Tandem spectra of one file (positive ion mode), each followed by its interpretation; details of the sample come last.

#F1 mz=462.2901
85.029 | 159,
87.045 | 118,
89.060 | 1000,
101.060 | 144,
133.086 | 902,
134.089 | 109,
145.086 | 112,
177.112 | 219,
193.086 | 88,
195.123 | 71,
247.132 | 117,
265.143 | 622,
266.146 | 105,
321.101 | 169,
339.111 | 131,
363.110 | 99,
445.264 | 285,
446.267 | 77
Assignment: Likely formula C19H40O11 ([M+NH4]+, ion C19H44NO11+). Class: Glycerolipids. Retention 129 s.
Assigned peaks: 85.029 C4H5O2+; 87.045 C4H7O2+; 89.060 C4H9O2+; 101.060 C5H9O2+; 133.086 C6H13O3+; 145.086 C7H13O3+; 177.112 C8H17O4+; 193.086 C11H13O3+; 195.123 C8H19O5+; 247.132 C15H19O3+; 445.264 C19H41O11+ (loss of NH3)

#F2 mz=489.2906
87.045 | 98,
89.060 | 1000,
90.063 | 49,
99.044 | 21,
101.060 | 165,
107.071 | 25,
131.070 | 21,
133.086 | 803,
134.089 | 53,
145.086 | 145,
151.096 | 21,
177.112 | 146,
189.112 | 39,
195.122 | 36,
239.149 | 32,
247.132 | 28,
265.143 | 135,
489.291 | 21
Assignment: The ion is C21H45O12+. Retention 130 s.
Assigned peaks: 87.045 C4H7O2+; 89.060 C4H9O2+; 101.060 C5H9O2+; 133.086 C6H13O3+; 145.086 C7H13O3+; 177.112 C8H17O4+; 265.143 C15H21O4+; 489.291 precursor

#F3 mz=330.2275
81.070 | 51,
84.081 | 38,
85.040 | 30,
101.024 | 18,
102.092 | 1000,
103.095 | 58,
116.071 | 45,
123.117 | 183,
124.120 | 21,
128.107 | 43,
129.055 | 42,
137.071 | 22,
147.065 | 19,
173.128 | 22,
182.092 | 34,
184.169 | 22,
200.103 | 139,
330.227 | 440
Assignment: Likely formula C17H31NO5 ([M+H]+, ion C17H32NO5+). Class: Fatty Acyls. Retention 134 s.
Assigned peaks: 81.070 C6H9+; 102.092 C5H12NO+; 116.071 C5H10NO2+; 123.117 C9H15+; 128.107 C7H14NO+; 129.055 C6H9O3+; 330.227 precursor
Candidates for C17H31NO5 [M+H]+, with the chance of each: CCOC(=O)CCC(=O)OC1CC(C)(C)N(CCO)C(C)(C)C1 (in silico) (20%); CCOC(=O)CCC(=O)OC(C)N1C(C)(C)CC(O)CC1(C)C (3%); none of these (77%)

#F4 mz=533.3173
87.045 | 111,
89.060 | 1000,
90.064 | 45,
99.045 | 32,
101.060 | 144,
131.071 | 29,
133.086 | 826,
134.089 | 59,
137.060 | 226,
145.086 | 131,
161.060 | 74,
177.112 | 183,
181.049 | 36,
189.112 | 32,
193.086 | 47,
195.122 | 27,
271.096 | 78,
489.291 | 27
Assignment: The ion is C23H49O13+. Retention 135 s.
Assigned peaks: 87.045 C4H7O2+; 89.060 C4H9O2+; 101.060 C5H9O2+; 133.086 C6H13O3+; 137.060 C8H9O2+; 145.086 C7H13O3+; 161.060 C10H9O2+; 177.112 C8H17O4+; 193.086 C11H13O3+; 271.096 C16H15O4+

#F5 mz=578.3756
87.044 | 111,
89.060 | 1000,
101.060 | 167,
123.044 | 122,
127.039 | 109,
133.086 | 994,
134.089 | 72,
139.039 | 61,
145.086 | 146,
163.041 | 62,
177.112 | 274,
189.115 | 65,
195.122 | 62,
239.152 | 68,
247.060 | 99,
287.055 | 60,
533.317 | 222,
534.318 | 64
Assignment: The ion is C25H56NO13+. Retention 136 s.
Assigned peaks: 87.044 C4H7O2+; 89.060 C4H9O2+; 101.060 C5H9O2+; 123.044 C7H7O2+; 127.039 C6H7O3+; 133.086 C6H13O3+; 139.039 C7H7O3+; 145.086 C7H13O3+; 177.112 C8H17O4+; 195.122 C8H19O5+; 247.060 C13H11O5+; 533.317 C23H49O13+ (loss of C2H7N)

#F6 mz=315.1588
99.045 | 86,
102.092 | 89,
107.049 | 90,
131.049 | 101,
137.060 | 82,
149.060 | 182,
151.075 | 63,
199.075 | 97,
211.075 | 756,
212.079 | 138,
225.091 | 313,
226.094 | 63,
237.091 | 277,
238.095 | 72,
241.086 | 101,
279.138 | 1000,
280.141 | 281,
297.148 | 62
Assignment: The ion is C19H23O4+. Retention 144 s.
Assigned peaks: 99.045 C5H7O2+; 107.049 C7H7O+; 131.049 C9H7O+ (loss of C10H16O3); 137.060 C8H9O2+ (loss of C11H14O2); 149.060 C9H9O2+ (loss of C10H14O2); 151.075 C9H11O2+ (loss of C10H12O2); 199.075 C13H11O2+ (loss of C6H12O2); 211.075 C14H11O2+ (loss of C5H12O2); 225.091 C15H13O2+ (loss of C4H10O2); 237.091 C16H13O2+ (loss of C3H10O2); 241.086 C15H13O3+ (loss of C4H10O); 279.138 C19H19O2+ (loss of 2 H2O); 297.148 C19H21O3+ (loss of H2O)

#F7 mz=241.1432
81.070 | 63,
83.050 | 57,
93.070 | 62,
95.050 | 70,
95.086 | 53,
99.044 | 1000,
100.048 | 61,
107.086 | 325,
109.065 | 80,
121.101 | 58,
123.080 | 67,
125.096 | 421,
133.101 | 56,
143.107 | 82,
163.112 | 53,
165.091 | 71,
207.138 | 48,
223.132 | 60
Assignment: Likely formula C13H20O4 ([M+H]+, ion C13H21O4+). Retention 145 s.
Assigned peaks: 81.070 C6H9+ (loss of C7H12O4); 83.050 C5H7O+ (loss of C8H14O3); 93.070 C7H9+ (loss of C6H12O4); 95.050 C6H7O+ (loss of C7H14O3); 95.086 C7H11+ (loss of C6H10O4); 99.044 C5H7O2+ (loss of C8H14O2); 107.086 C8H11+ (loss of C5H10O4); 109.065 C7H9O+ (loss of C6H12O3); 121.101 C9H13+ (loss of C4H8O4); 123.080 C8H11O+ (loss of C5H10O3); 125.096 C8H13O+ (loss of C5H8O3); 133.101 C10H13+ (loss of C3H8O4); 143.107 C8H15O2+ (loss of C5H6O2); 163.112 C11H15O+ (loss of C2H6O3); 165.091 C10H13O2+ (loss of C3H8O2); 223.132 C13H19O3+ (loss of H2O)
Candidates for C13H20O4 [M+H]+, with the chance of each: 6,6-dimethylundecane-2,5,7,10-tetrone, CC(=O)CCC(=O)C(C)(C)C(=O)CCC(C)=O (in silico) (13%); tridecane-2,5,9,12-tetrone, CC(=O)CCC(=O)CCCC(=O)CCC(C)=O (8%); CC12CCC3(OO1)C(C)(C)CCC(=O)C3(C)O2 (3%); none of these (76%)

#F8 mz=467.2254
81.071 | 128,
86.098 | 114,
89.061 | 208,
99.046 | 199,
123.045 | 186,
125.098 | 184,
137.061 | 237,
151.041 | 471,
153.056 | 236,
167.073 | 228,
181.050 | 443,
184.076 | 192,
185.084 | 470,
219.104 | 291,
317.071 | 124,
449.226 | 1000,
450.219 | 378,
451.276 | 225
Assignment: Unassigned. Retention 146 s.

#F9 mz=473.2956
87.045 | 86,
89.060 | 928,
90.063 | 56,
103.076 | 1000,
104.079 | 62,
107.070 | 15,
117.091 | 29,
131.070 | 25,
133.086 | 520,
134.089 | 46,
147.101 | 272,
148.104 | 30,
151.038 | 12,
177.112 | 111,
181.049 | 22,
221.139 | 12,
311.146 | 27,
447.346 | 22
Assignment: The ion is C21H45O11+. Class: Organooxygen compounds. Retention 152 s.
Assigned peaks: 87.045 C4H7O2+; 89.060 C4H9O2+; 103.076 C5H11O2+; 133.086 C6H13O3+; 147.101 C7H15O3+; 177.112 C8H17O4+

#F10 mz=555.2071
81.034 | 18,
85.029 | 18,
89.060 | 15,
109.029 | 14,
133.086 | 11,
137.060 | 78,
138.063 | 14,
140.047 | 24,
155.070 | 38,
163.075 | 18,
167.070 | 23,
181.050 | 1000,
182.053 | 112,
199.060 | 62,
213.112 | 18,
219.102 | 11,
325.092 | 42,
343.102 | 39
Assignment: Likely formula C26H34O13 ([M+H]+, ion C26H35O13+). Class: Tannins. Retention 158 s.
Assigned peaks: 137.060 C8H9O2+; 181.050 C9H9O4+; 199.060 C9H11O5+; 325.092 C15H17O8+
Candidates for C26H34O13 [M+H]+, with the chance of each: COc1cc(C(=O)OCC2OC(Oc3c(OC)cc(CCCO)cc3OC)C(O)C(O)C2O)cc(OC)c1O (in silico) (12%); none of these (88%)

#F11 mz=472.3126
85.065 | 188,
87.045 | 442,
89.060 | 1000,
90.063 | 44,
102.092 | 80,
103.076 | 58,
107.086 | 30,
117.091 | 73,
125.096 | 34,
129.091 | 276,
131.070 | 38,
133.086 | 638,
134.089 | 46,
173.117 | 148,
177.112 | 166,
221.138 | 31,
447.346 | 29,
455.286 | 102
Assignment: Likely formula C21H42O10 ([M+NH4]+, ion C21H46NO10+). Class: Organooxygen compounds. Retention 173 s.
Assigned peaks: 85.065 C5H9O+; 87.045 C4H7O2+; 89.060 C4H9O2+; 103.076 C5H11O2+; 117.091 C6H13O2+; 129.091 C7H13O2+; 133.086 C6H13O3+; 173.117 C9H17O3+; 177.112 C8H17O4+; 455.286 C21H43O10+ (loss of NH3)
Candidates for C21H42O10 [M+NH4]+, with the chance of each: C=CCOCCOCCOCCOCCOCCOCCOCCOCCOCCO (46%); none of these (54%)

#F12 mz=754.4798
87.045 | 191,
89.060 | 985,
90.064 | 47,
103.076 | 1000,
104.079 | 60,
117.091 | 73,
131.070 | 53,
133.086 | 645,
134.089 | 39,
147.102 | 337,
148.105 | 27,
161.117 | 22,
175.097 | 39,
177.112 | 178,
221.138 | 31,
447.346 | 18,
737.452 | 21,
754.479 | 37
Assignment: Likely formula C33H68O17 ([M+NH4]+, ion C33H72NO17+). Class: Organooxygen compounds. Retention 175 s.
Assigned peaks: 87.045 C4H7O2+; 89.060 C4H9O2+; 103.076 C5H11O2+; 117.091 C6H13O2+; 131.070 C6H11O3+; 133.086 C6H13O3+; 147.102 C7H15O3+; 177.112 C8H17O4+; 754.479 precursor
Candidates for C33H68O17 [M+NH4]+, with the chance of each: COCCOCCOCCOCCOCCOCCOCCOCCOCCOCCOCCOCCOCCOCCOCCOCCO (48%); none of these (52%)

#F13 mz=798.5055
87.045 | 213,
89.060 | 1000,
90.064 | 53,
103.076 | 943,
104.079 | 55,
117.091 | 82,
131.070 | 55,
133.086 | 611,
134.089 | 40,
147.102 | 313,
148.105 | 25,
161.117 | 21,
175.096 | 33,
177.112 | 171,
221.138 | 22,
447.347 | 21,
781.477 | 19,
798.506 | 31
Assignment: Likely formula C35H72O18 ([M+NH4]+, ion C35H76NO18+). Class: Organooxygen compounds. Retention 178 s.
Assigned peaks: 87.045 C4H7O2+; 89.060 C4H9O2+; 103.076 C5H11O2+; 117.091 C6H13O2+; 131.070 C6H11O3+; 133.086 C6H13O3+; 147.102 C7H15O3+; 177.112 C8H17O4+; 798.506 precursor
Candidates for C35H72O18 [M+NH4]+, with the chance of each: COCCOCCOCCOCCOCCOCCOCCOCCOCCOCCOCCOCCOCCOCCOCCOCCOCCO (45%); COCCOCCOCCOCCOCC(COCCOCCOCCOCCOC)(COCCOCCOCCOCCOC)COCC(O)CO (4%); none of these (51%)

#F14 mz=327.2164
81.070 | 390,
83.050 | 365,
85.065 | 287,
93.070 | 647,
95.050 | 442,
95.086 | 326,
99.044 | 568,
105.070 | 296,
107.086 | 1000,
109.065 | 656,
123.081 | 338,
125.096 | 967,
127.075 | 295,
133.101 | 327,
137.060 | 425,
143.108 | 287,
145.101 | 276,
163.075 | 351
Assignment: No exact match. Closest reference: FA 18:3;O2 ([M+H-H2O]+ 293.2111), shifted by +34.0055 (+H2O2). Ion formula C18H31O5+. The link is tentative. Retention 181 s.
Assigned peaks: 81.070 C6H9+; 83.050 C5H7O+; 85.065 C5H9O+; 93.070 C7H9+; 95.050 C6H7O+; 95.086 C7H11+; 105.070 C8H9+; 107.086 C8H11+; 109.065 C7H9O+; 123.081 C8H11O+; 125.096 C8H13O+; 127.075 C7H11O2+; 133.101 C10H13+ (loss of C8H18O5); 145.101 C11H13+ (loss of C7H18O5)

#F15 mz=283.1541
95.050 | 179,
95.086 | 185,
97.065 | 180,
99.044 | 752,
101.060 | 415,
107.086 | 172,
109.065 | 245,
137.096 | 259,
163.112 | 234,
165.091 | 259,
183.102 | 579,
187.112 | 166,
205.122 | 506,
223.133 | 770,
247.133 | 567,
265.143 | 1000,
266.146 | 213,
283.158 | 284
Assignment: Likely formula C15H22O5 ([M+H]+, ion C15H23O5+). Retention 187 s.
Assigned peaks: 95.050 C6H7O+ (loss of C9H16O4); 95.086 C7H11+ (loss of C8H12O5); 97.065 C6H9O+ (loss of C9H14O4); 99.044 C5H7O2+ (loss of C10H16O3); 101.060 C5H9O2+ (loss of C10H14O3); 107.086 C8H11+ (loss of C7H12O5); 109.065 C7H9O+ (loss of C8H14O4); 137.096 C9H13O+ (loss of C6H10O4); 163.112 C11H15O+ (loss of C4H8O4); 165.091 C10H13O2+ (loss of C5H10O3); 183.102 C10H15O3+ (loss of C5H8O2); 187.112 C13H15O+ (loss of C2H8O4); 205.122 C13H17O2+ (loss of C2H6O3); 223.133 C13H19O3+ (loss of C2H4O2); 247.133 C15H19O3+ (loss of 2 H2O); 265.143 C15H21O4+ (loss of H2O); 283.158 precursor
Candidates for C15H22O5 [M+H]+, with the chance of each: artemisinin, CC1CCC2C(C)C(=O)OC3OC4(C)CCC1C32OO4 (11%); CC(C=CC1(O)C2(C)COC1(C)CC(O)C2)=CC(=O)O (8%); CC1CCC2C3(COC4OC5(C)CCC1C42OO5)CO3 (4%); Merulin C, (rel)-, CC1(C)C=CC(=O)C2(C)OOC3CC12CCC3(O)CO (4%); none of these (73%)

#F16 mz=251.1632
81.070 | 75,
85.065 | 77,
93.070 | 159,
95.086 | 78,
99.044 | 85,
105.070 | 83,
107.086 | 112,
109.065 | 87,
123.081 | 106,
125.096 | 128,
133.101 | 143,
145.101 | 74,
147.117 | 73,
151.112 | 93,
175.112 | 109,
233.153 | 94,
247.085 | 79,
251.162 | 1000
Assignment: No confident match or formula. Retention 212 s.

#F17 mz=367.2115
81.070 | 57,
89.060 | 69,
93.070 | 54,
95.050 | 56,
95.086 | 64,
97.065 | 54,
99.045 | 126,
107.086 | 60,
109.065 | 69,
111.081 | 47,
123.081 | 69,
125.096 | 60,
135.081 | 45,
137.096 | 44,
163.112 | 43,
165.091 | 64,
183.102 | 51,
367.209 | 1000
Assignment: Unassigned. Retention 212 s.

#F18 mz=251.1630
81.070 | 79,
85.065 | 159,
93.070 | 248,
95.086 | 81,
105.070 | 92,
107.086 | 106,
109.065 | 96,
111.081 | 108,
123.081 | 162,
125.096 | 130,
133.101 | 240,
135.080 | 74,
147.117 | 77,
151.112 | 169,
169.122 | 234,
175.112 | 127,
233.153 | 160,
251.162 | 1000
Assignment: Not annotated. Retention 217 s.

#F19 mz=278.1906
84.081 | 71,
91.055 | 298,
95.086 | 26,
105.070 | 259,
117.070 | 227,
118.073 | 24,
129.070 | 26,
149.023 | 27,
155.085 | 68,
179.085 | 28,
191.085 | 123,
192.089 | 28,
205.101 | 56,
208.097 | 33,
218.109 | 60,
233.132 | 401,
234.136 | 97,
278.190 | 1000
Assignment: The ion is C20H24N+. Retention 235 s.
Assigned peaks: 84.081 C5H10N+ (loss of C15H14); 91.055 C7H7+ (loss of C13H17N); 95.086 C7H11+ (loss of C13H13N); 105.070 C8H9+ (loss of C12H15N); 117.070 C9H9+ (loss of C11H15N); 129.070 C10H9+ (loss of C10H15N); 155.085 C12H11+ (loss of C8H13N); 179.085 C14H11+ (loss of C6H13N); 191.085 C15H11+ (loss of C5H13N); 205.101 C16H13+ (loss of C4H11N); 218.109 C17H14+•; 233.132 C18H17+ (loss of C2H7N); 278.190 precursor

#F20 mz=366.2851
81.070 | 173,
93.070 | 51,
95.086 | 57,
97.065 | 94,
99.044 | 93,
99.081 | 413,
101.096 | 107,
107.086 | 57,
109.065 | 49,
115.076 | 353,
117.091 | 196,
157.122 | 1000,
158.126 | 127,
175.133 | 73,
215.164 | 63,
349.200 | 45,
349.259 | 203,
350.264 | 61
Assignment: Likely formula C18H36O6 ([M+NH4]+, ion C18H40NO6+). Retention 251 s.
Assigned peaks: 81.070 C6H9+; 93.070 C7H9+; 95.086 C7H11+; 97.065 C6H9O+; 99.044 C5H7O2+; 99.081 C6H11O+; 101.096 C6H13O+; 107.086 C8H11+; 109.065 C7H9O+; 115.076 C6H11O2+; 117.091 C6H13O2+; 157.122 C9H17O2+; 175.133 C9H19O3+ (loss of C9H21NO3); 349.259 C18H37O6+ (loss of NH3)
Candidates for C18H36O6 [M+NH4]+, with the chance of each: CC1COC(C)COC(C)COC(C)COC(C)COC(C)CO1 (7%); 1,5,9,13,17,21-hexaoxacyclotetracosane, C1COCCCOCCCOCCCOCCCOCCCOC1 (4%); C=CCOCC(C)OCC(C)OCC(C)OCC(C)OCC(C)O (4%); none of these (85%)

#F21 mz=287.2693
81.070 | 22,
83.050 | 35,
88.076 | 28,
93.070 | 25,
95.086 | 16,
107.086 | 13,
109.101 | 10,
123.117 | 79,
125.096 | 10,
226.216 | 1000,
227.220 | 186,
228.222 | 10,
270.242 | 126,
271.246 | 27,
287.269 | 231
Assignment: Likely formula C16H34N2O2 ([M+H]+, ion C16H35N2O2+). Retention 255 s.
Assigned peaks: 123.117 C9H15+ (loss of C7H20N2O2); 226.216 C14H28NO+ (loss of C2H7NO); 270.242 C16H32NO2+ (loss of NH3); 287.269 precursor
Candidates for C16H34N2O2 [M+H]+, with the chance of each: N-[2-(2-hydroxyethylamino)ethyl]dodecanamide, CCCCCCCCCCCC(=O)NCCNCCO (47%); N-(2-aminoethyl)-N-(2-hydroxyethyl)dodecanamide, CCCCCCCCCCCC(=O)N(CCN)CCO (5%); none of these (48%)

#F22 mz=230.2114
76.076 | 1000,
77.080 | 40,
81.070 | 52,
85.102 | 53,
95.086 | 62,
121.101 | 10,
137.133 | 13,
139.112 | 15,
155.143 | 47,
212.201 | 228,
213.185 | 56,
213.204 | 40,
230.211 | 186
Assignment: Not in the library, but it fragments like a known compound (CCCCCCCCCCCCCCCC(=O)NCC(C)O) offset by -84.0939 = -C6H12. Likely C13H27NO2, observed as [M+H]+. Reads as C6H12 fewer (shorter chain). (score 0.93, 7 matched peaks). Retention 266 s.
Assigned peaks: 76.076 C3H10NO+ (loss of C10H18O); 81.070 C6H9+ (loss of C7H19NO2); 85.102 C6H13+ (loss of C7H15NO2); 95.086 C7H11+ (loss of C6H17NO2); 212.201 C13H26NO+ (loss of H2O); 230.211 precursor

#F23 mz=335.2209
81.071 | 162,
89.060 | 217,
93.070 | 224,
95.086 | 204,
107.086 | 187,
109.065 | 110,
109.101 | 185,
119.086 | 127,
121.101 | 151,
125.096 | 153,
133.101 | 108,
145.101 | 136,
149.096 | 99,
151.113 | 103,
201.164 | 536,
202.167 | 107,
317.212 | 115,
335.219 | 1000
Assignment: No annotation. Retention 287 s.

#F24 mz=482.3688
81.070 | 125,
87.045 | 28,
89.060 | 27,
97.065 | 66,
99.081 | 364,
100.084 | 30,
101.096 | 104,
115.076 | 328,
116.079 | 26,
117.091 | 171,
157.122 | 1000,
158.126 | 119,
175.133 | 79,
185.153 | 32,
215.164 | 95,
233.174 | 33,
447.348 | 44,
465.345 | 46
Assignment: Likely formula C24H48O8 ([M+NH4]+, ion C24H52NO8+). Retention 294 s.
Assigned peaks: 81.070 C6H9+; 97.065 C6H9O+; 99.081 C6H11O+; 101.096 C6H13O+; 115.076 C6H11O2+; 117.091 C6H13O2+; 157.122 C9H17O2+; 175.133 C9H19O3+; 215.164 C12H23O3+; 465.345 C24H49O8+ (loss of NH3)

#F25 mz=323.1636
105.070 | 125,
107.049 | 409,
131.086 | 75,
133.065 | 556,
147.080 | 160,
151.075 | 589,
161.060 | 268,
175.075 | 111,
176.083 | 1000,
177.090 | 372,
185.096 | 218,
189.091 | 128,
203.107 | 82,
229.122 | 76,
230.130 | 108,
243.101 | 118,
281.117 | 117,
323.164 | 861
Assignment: The ion is best explained as C21H23O3+. Retention 298 s.
Assigned peaks: 105.070 C8H9+; 107.049 C7H7O+; 131.086 C10H11+ (loss of C11H12O3); 133.065 C9H9O+ (loss of C12H14O2); 147.080 C10H11O+ (loss of C11H12O2); 151.075 C9H11O2+ (loss of C12H12O); 161.060 C10H9O2+ (loss of C11H14O); 175.075 C11H11O2+ (loss of C10H12O); 176.083 C11H12O2+•; 185.096 C13H13O+ (loss of C8H10O2); 189.091 C12H13O2+ (loss of C9H10O); 203.107 C13H15O2+ (loss of C8H8O); 229.122 C15H17O2+ (loss of C6H6O); 230.130 C15H18O2+•; 243.101 C15H15O3+ (loss of C6H8); 281.117 C18H17O3+ (loss of C3H6); 323.164 precursor

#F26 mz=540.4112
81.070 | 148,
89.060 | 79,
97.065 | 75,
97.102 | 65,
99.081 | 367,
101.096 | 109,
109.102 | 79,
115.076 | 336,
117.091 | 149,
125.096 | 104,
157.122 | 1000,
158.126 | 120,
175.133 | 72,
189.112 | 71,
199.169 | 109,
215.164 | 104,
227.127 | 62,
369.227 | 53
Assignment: Likely formula C27H54O9 ([M+NH4]+, ion C27H58NO9+). Class: Organooxygen compounds. Retention 305 s.
Assigned peaks: 81.070 C6H9+; 89.060 C4H9O2+; 97.065 C6H9O+; 97.102 C7H13+; 99.081 C6H11O+; 101.096 C6H13O+; 109.102 C8H13+; 115.076 C6H11O2+; 117.091 C6H13O2+; 125.096 C8H13O+; 157.122 C9H17O2+; 175.133 C9H19O3+; 189.112 C9H17O4+; 199.169 C12H23O2+; 215.164 C12H23O3+; 227.127 C12H19O4+
Candidates for C27H54O9 [M+NH4]+, with the chance of each: C=CCOCC(C)OCC(C)OCC(C)OCC(C)OCC(C)OCC(C)OCC(C)OCC(C)O (in silico) (20%); none of these (80%)

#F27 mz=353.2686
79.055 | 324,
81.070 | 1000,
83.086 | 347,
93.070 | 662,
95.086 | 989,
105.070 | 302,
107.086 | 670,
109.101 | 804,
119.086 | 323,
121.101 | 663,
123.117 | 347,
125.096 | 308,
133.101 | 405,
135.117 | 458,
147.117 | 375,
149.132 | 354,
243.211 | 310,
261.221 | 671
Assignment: Likely formula C21H36O4 ([M+H]+, ion C21H37O4+). Retention 307 s.
Assigned peaks: 79.055 C6H7+; 81.070 C6H9+; 83.086 C6H11+; 93.070 C7H9+; 95.086 C7H11+; 105.070 C8H9+; 107.086 C8H11+; 109.101 C8H13+; 119.086 C9H11+; 121.101 C9H13+; 123.117 C9H15+; 125.096 C8H13O+; 133.101 C10H13+; 135.117 C10H15+; 147.117 C11H15+; 149.132 C11H17+; 243.211 C18H27+ (loss of C3H10O4); 261.221 C18H29O+ (loss of C3H8O3)

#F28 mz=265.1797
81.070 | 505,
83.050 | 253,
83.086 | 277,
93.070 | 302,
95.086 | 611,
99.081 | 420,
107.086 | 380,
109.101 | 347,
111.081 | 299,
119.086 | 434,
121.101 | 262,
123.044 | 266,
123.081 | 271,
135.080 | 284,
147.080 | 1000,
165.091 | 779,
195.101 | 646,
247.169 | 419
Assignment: No annotation. Retention 307 s.

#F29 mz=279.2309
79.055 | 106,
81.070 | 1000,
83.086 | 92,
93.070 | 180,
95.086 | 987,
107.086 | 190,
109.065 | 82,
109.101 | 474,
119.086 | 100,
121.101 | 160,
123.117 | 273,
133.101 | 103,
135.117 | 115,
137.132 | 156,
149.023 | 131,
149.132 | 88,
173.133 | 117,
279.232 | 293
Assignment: The ion is C18H31O2+. Class: Fatty Acyls. Retention 313 s.
Assigned peaks: 79.055 C6H7+; 81.070 C6H9+ (loss of C12H22O2); 83.086 C6H11+ (loss of C12H20O2); 93.070 C7H9+ (loss of C11H22O2); 95.086 C7H11+ (loss of C11H20O2); 107.086 C8H11+ (loss of C10H20O2); 109.065 C7H9O+ (loss of C11H22O); 109.101 C8H13+ (loss of C10H18O2); 119.086 C9H11+ (loss of C9H20O2); 121.101 C9H13+ (loss of C9H18O2); 123.117 C9H15+ (loss of C9H16O2); 133.101 C10H13+ (loss of C8H18O2); 135.117 C10H15+ (loss of C8H16O2); 137.132 C10H17+ (loss of C8H14O2); 149.132 C11H17+ (loss of C7H14O2); 279.232 precursor

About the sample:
Source: Homo sapiens
Instrument: Q Exactive
Preparation in this study: Skin swabs extracted and analysed by untargeted LC-MS/MS on a Q Exactive.
Material: skin swab
Dataset: MS Person Group 2
